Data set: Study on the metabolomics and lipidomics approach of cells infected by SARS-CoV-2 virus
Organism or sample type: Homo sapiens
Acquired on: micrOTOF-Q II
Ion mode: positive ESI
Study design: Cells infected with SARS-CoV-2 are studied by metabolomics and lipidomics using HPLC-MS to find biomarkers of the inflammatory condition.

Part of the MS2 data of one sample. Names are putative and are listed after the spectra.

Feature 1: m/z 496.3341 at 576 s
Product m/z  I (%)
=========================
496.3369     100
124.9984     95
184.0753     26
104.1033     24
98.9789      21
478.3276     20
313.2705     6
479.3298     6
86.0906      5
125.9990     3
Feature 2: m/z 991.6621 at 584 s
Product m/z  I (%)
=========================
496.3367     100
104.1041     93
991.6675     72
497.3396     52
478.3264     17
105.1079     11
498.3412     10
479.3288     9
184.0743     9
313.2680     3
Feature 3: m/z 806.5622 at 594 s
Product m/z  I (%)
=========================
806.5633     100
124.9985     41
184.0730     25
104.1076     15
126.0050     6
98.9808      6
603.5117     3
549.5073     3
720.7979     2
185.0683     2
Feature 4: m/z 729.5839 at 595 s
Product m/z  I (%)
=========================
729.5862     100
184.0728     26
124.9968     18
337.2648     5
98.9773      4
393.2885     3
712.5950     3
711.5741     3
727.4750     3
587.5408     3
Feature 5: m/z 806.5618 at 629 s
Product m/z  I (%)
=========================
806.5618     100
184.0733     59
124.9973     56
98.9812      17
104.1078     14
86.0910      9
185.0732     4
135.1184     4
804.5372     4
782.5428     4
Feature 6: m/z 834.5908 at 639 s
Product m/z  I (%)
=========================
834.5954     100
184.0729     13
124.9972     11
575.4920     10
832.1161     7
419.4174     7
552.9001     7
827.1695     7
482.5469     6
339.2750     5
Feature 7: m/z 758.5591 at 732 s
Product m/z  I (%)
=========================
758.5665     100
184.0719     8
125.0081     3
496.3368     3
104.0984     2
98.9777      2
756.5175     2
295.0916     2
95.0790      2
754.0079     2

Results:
1 (496.3341): Composition C24H51NO7P+; not identified further. Class: Glycerophospholipids.
Annotated peaks: 124.9984: C2H6O4P+; 184.0753: C12H10NO+; 313.2705: C19H37O3+; 478.3276: C24H49NO6P+; 496.3369: C24H51NO7P+ precursor
2 (991.6621): Composition C48H101N2O14P2+; not identified further. Class: Glycerophospholipids.
Annotated peaks: 184.0743: C12H10NO+; 991.6675: C48H101N2O14P2+ precursor
3 (806.5622): PC 38:6, C46H80NO8P, [M+H]+; phosphatidylcholine by its class-specific fragments.
Annotated peaks: 124.9985: C2H6O4P+; 184.0730: C5H15NO4P+; 603.5117: C42H67O2+; 806.5633: C46H81NO8P+ precursor
4 (729.5839): sphingomyelin; SM 36:2;O2; C41H81N2O6P; [M+H]+.
Annotated peaks: 124.9968: C4HN2O3+; 184.0728: C5H15NO4P+; 711.5741: C41H80N2O5P+; 729.5862: C41H82N2O6P+ precursor
5 (806.5618): Level 3: PC 38:6 | C46H80NO8P | [M+H]+.
Annotated peaks: 184.0733: C5H15NO4P+; 806.5618: C46H81NO8P+ precursor
6 (834.5908): [M+H]+ of PC 40:6, C48H84NO8P (rule-based lipid annotation). Sum composition; the individual chains are not resolved.
Annotated peaks: 184.0729: C5H15NO4P+; 834.5954: C48H85NO8P+ precursor
7 (758.5591): phosphatidylcholine; PC 34:2; C42H80NO8P; [M+H]+.
Annotated peaks: 184.0719: C5H15NO4P+; 295.0916: C11H20O7P+; 496.3368: C24H51NO7P+; 758.5665: C42H81NO8P+ precursor
